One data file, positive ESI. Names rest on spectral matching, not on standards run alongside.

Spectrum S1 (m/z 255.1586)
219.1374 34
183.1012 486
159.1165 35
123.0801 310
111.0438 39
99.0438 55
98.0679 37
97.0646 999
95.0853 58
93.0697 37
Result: Ion formula probably C14H23O4+. Retention time: 258 s.
Peak assignments: 95.0853: C7H11+; 97.0646: C6H9O+; 99.0438: C5H7O2+; 123.0801: C8H11O+; 183.1012: C10H15O3+

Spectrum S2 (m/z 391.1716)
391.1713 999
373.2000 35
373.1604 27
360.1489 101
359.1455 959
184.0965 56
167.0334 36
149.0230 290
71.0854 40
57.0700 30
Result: Ion C19H28NaO7+, likely [M+Na]+ of C19H28O7; structure open. Retention time: 259 s.
Peak assignments: 71.0854: C5H11+; 149.0230: C8H5O3+; 359.1455: C18H24NaO6+; 391.1713: precursor

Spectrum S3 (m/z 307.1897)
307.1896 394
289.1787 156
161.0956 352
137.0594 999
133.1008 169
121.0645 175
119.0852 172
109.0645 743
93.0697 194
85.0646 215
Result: Ion formula C18H27O4+; adduct and structure open. Retention time: 254 s.
Peak assignments: 85.0646: C5H9O+; 93.0697: C7H9+; 109.0645: C7H9O+; 119.0852: C9H11+; 121.0645: C8H9O+; 137.0594: C8H9O2+; 161.0956: C11H13O+; 289.1787: C18H25O3+; 307.1896: precursor

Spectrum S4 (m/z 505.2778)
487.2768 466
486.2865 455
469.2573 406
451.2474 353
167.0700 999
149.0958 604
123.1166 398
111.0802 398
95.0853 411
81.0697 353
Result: Ion formula C28H41O8+; adduct and structure open. Retention time: 266 s.
Peak assignments: 81.0697: C6H9+; 95.0853: C7H11+; 111.0802: C7H11O+; 123.1166: C9H15+; 149.0958: C10H13O+; 167.0700: C9H11O3+; 451.2474: C28H35O5+; 469.2573: C28H37O6+

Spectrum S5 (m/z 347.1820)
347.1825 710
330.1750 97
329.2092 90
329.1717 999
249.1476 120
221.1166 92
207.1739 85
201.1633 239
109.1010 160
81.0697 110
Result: Ion C18H28NaO5+, likely [M+Na]+ of C18H28O5; structure open. Retention time: 256 s.
Peak assignments: 81.0697: C6H9+; 109.1010: C8H13+; 201.1633: C15H21+; 207.1739: C14H23O+; 221.1166: C13H17O3+; 249.1476: C15H21O3+; 329.1717: C18H26NaO4+; 347.1825: precursor

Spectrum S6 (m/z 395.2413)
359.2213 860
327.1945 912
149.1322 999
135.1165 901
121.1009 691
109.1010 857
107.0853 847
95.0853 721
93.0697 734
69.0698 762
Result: Ion C22H35O6+, likely [M+H]+ of C22H34O6; structure open. Retention time: 255 s.
Peak assignments: 69.0698: C5H9+; 93.0697: C7H9+; 95.0853: C7H11+; 107.0853: C8H11+; 109.1010: C8H13+; 135.1165: C10H15+; 149.1322: C11H17+; 327.1945: C21H27O3+; 359.2213: C22H31O4+

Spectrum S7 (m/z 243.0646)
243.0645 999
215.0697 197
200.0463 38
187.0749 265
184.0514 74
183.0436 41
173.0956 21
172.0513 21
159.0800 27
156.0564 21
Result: Ion formula C14H11O4+; adduct and structure open. Retention time: 256 s.
Peak assignments: 159.0800: C11H11O+; 183.0436: C12H7O2+; 184.0514: C12H8O2+•; 187.0749: C12H11O2+; 200.0463: C12H8O3+•; 215.0697: C13H11O3+; 243.0645: precursor

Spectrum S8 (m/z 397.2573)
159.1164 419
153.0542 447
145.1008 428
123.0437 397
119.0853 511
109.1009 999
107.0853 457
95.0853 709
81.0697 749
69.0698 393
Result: Ion formula C22H37O6+; adduct and structure open. Likely class: Prenol lipids. Retention time: 260 s.
Peak assignments: 69.0698: C5H9+; 81.0697: C6H9+; 95.0853: C7H11+; 107.0853: C8H11+; 109.1009: C8H13+; 119.0853: C9H11+; 123.0437: C7H7O2+; 145.1008: C11H13+; 153.0542: C8H9O3+; 159.1164: C12H15+

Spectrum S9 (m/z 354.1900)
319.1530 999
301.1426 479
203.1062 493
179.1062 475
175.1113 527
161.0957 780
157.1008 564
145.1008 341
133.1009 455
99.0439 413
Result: Ion formula C18H28NO6+; adduct and structure open. Retention time: 256 s.
Peak assignments: 99.0439: C5H7O2+; 145.1008: C11H13+; 157.1008: C12H13+; 161.0957: C11H13O+; 175.1113: C12H15O+; 179.1062: C11H15O2+; 203.1062: C13H15O2+; 301.1426: C18H21O4+; 319.1530: C18H23O5+

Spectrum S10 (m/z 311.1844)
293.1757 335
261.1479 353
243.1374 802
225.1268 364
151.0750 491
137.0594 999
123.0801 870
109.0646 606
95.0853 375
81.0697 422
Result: Ion formula C17H27O5+; adduct and structure open. Retention time: 257 s.
Peak assignments: 81.0697: C6H9+; 95.0853: C7H11+; 109.0646: C7H9O+; 123.0801: C8H11O+; 137.0594: C8H9O2+; 151.0750: C9H11O2+; 225.1268: C16H17O+; 243.1374: C16H19O2+; 261.1479: C16H21O3+

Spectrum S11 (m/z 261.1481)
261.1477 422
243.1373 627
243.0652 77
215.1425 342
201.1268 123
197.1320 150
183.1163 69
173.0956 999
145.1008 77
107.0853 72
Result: Ion formula C16H21O3+; adduct and structure open. Co-elutes with S10, which gives this ion as a fragment: possibly formed in the source. Retention time: 257 s.
Peak assignments: 107.0853: C8H11+; 145.1008: C11H13+; 173.0956: C12H13O+; 183.1163: C14H15+; 197.1320: C15H17+; 201.1268: C14H17O+; 215.1425: C15H19O+; 243.1373: C16H19O2+; 261.1477: precursor

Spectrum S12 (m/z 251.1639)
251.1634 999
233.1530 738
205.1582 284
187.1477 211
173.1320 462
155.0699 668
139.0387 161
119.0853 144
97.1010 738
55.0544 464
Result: Ion formula C15H23O3+; adduct and structure open. Retention time: 257 s.
Peak assignments: 55.0544: C4H7+; 97.1010: C7H13+; 119.0853: C9H11+; 139.0387: C7H7O3+; 155.0699: C8H11O3+; 173.1320: C13H17+; 187.1477: C14H19+; 205.1582: C14H21O+; 233.1530: C15H21O2+; 251.1634: precursor

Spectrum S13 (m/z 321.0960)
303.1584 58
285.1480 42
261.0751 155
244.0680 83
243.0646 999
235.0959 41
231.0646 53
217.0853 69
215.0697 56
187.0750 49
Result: Ion C16H17O7+, likely [M+H]+ of C16H16O7; structure open. Retention time: 256 s.
Peak assignments: 187.0750: C12H11O2+; 215.0697: C13H11O3+; 217.0853: C13H13O3+; 231.0646: C13H11O4+; 235.0959: C13H15O4+; 243.0646: C14H11O4+; 261.0751: C14H13O5+

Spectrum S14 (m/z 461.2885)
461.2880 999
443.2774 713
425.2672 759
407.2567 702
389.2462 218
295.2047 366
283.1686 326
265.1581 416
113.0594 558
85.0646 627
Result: Ion formula C27H41O6+; adduct and structure open. Retention time: 258 s.
Peak assignments: 85.0646: C5H9O+; 113.0594: C6H9O2+; 283.1686: C19H23O2+; 295.2047: C21H27O+; 389.2462: C27H33O2+; 407.2567: C27H35O3+; 425.2672: C27H37O4+; 443.2774: C27H39O5+; 461.2880: precursor

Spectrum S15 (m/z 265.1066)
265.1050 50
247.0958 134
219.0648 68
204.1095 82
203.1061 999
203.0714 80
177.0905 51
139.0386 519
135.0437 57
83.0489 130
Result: Ion formula C14H17O5+; adduct and structure open. Retention time: 256 s.
Peak assignments: 83.0489: C5H7O+; 135.0437: C8H7O2+; 139.0386: C7H7O3+; 177.0905: C11H13O2+; 203.1061: C13H15O2+; 219.0648: C12H11O4+; 247.0958: C14H15O4+; 265.1050: precursor

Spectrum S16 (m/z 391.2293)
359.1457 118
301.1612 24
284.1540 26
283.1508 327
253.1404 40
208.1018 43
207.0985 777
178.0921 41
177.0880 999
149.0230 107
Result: Hexa(methoxymethyl)melamine, C15H30N6O6, [M+H]+, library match (level 2). SMILES COCN(COC)c1nc(N(COC)COC)nc(N(COC)COC)n1. Belongs to Organic nitrogen compounds > Organonitrogen compounds. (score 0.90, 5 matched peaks). Retention time: 262 s.
Peak assignments: 177.0880: C7H9N6+; 207.0985: C8H11N6O+; 301.1612: C11H21N6O4+

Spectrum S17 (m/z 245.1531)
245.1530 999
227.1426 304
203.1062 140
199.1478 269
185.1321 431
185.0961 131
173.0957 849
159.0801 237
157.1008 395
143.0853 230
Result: Ion formula C16H21O2+; adduct and structure open. Retention time: 260 s.
Peak assignments: 143.0853: C11H11+; 157.1008: C12H13+; 159.0801: C11H11O+; 173.0957: C12H13O+; 185.0961: C13H13O+; 185.1321: C14H17+; 199.1478: C15H19+; 203.1062: C13H15O2+; 227.1426: C16H19O+; 245.1530: precursor

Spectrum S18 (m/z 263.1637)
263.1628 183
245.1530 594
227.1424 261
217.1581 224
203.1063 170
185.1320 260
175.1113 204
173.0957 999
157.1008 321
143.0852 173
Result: Ion formula C16H23O3+; adduct and structure open. Retention time: 267 s.
Peak assignments: 143.0852: C11H11+; 157.1008: C12H13+; 173.0957: C12H13O+; 175.1113: C12H15O+; 185.1320: C14H17+; 203.1063: C13H15O2+; 217.1581: C15H21O+; 227.1424: C16H19O+; 245.1530: C16H21O2+; 263.1628: precursor

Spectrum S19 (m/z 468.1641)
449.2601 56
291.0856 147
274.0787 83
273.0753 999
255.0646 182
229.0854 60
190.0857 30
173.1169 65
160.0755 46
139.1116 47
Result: Ion formula C25H26NO8+; adduct and structure open. Retention time: 267 s.
Peak assignments: 139.1116: C9H15O+; 160.0755: C10H10NO+; 173.1169: C9H17O3+; 229.0854: C14H13O3+; 255.0646: C15H11O4+; 273.0753: C15H13O5+; 291.0856: C15H15O6+

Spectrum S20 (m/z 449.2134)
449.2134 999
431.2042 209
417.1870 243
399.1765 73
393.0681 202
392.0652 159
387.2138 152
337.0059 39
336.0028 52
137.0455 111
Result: Ion C22H34NaO8+, likely [M+Na]+ of C22H34O8; structure open. Retention time: 268 s.
Peak assignments: 387.2138: C21H32NaO5+; 417.1870: C21H30NaO7+; 431.2042: C22H32NaO7+; 449.2134: precursor

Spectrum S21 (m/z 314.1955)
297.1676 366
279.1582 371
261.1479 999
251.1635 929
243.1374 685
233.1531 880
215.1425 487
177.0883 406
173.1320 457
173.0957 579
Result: Ion formula C16H28NO5+; adduct and structure open. Retention time: 262 s.
Peak assignments: 173.1320: C13H17+; 215.1425: C15H19O+; 233.1531: C15H21O2+; 243.1374: C16H19O2+; 251.1635: C15H23O3+; 261.1479: C16H21O3+; 279.1582: C16H23O4+

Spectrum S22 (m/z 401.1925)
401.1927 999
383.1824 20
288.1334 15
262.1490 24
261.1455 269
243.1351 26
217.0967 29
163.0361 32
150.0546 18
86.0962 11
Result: Ion C21H30NaO6+, likely [M+Na]+ of C21H30O6; structure open. Retention time: 257 s.
Peak assignments: 163.0361: C7H8NaO3+; 243.1351: C14H20NaO2+; 261.1455: C14H22NaO3+; 383.1824: C21H28NaO5+; 401.1927: precursor

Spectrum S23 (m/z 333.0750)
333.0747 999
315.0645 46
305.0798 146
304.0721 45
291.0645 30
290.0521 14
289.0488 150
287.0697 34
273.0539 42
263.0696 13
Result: Ion formula C20H13O5+; adduct and structure open. Retention time: 265 s.
Peak assignments: 263.0696: C17H11O3+; 287.0697: C19H11O3+; 291.0645: C18H11O4+; 304.0721: C19H12O4+•; 305.0798: C19H13O4+; 315.0645: C20H11O4+; 333.0747: precursor

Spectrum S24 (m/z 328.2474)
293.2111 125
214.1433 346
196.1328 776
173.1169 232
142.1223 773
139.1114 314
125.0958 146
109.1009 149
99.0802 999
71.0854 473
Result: Ion formula C18H34NO4+; adduct and structure open. Retention time: 258 s.
Peak assignments: 71.0854: C5H11+; 99.0802: C6H11O+; 109.1009: C8H13+; 125.0958: C8H13O+; 139.1114: C9H15O+; 142.1223: C8H16NO+; 173.1169: C9H17O3+; 196.1328: C11H18NO2+; 214.1433: C11H20NO3+; 293.2111: C18H29O3+

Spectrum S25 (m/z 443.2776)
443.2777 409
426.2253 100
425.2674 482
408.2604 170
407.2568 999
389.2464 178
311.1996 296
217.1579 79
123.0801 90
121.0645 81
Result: Ion formula C27H39O5+; adduct and structure open. Retention time: 261 s.
Peak assignments: 121.0645: C8H9O+; 123.0801: C8H11O+; 217.1579: C15H21O+; 311.1996: C21H27O2+; 389.2464: C27H33O2+; 407.2568: C27H35O3+; 425.2674: C27H37O4+; 443.2777: precursor

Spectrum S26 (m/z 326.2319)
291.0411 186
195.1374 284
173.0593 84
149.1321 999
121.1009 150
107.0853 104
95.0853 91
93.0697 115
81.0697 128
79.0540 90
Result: Ion formula C18H32NO4+; adduct and structure open. Retention time: 266 s.
Peak assignments: 79.0540: C6H7+; 81.0697: C6H9+; 93.0697: C7H9+; 95.0853: C7H11+; 107.0853: C8H11+; 149.1321: C11H17+; 173.0593: C11H9O2+; 195.1374: C12H19O2+

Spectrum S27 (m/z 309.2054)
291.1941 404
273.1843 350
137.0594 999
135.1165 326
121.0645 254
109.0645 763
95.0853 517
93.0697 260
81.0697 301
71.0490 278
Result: Ion formula C18H29O4+; adduct and structure open. Retention time: 254 s.
Peak assignments: 71.0490: C4H7O+; 81.0697: C6H9+; 93.0697: C7H9+; 95.0853: C7H11+; 109.0645: C7H9O+; 121.0645: C8H9O+; 135.1165: C10H15+; 137.0594: C8H9O2+; 273.1843: C18H25O2+; 291.1941: C18H27O3+

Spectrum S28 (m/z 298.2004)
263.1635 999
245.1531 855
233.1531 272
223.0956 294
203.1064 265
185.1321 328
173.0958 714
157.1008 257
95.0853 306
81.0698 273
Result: Ion C16H28NO4+, likely [M+NH4]+ of C16H24O4; structure open. Retention time: 264 s.
Peak assignments: 81.0698: C6H9+; 95.0853: C7H11+; 157.1008: C12H13+; 185.1321: C14H17+; 203.1064: C13H15O2+; 233.1531: C15H21O2+; 245.1531: C16H21O2+; 263.1635: C16H23O3+

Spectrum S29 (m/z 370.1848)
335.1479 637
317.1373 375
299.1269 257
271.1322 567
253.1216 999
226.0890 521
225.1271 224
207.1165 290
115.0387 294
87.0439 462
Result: Ion C18H28NO7+, likely [M+NH4]+ of C18H24O7; structure open. Retention time: 253 s.
Peak assignments: 87.0439: C4H7O2+; 115.0387: C5H7O3+; 207.1165: C16H15+; 225.1271: C16H17O+; 253.1216: C17H17O2+; 271.1322: C17H19O3+; 299.1269: C18H19O4+; 317.1373: C18H21O5+; 335.1479: C18H23O6+

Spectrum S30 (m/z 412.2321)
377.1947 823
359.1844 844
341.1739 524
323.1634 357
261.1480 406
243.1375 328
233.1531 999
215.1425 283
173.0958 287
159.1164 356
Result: Ion C21H34NO7+, likely [M+NH4]+ of C21H30O7; structure open. Retention time: 267 s.
Peak assignments: 159.1164: C12H15+; 173.0958: C12H13O+; 215.1425: C15H19O+; 233.1531: C15H21O2+; 261.1480: C16H21O3+; 323.1634: C21H23O3+; 341.1739: C21H25O4+; 359.1844: C21H27O5+; 377.1947: C21H29O6+

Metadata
Species: Alternaria
Instrument: Q Exactive
Material: fungal culture extract
Time: 3 weeks
Extract: ethyl acetate
Method: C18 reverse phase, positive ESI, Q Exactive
Title: Chemical and Genetic Fungal Diversity
Tags: LCMS, ALTERNARIA
Repository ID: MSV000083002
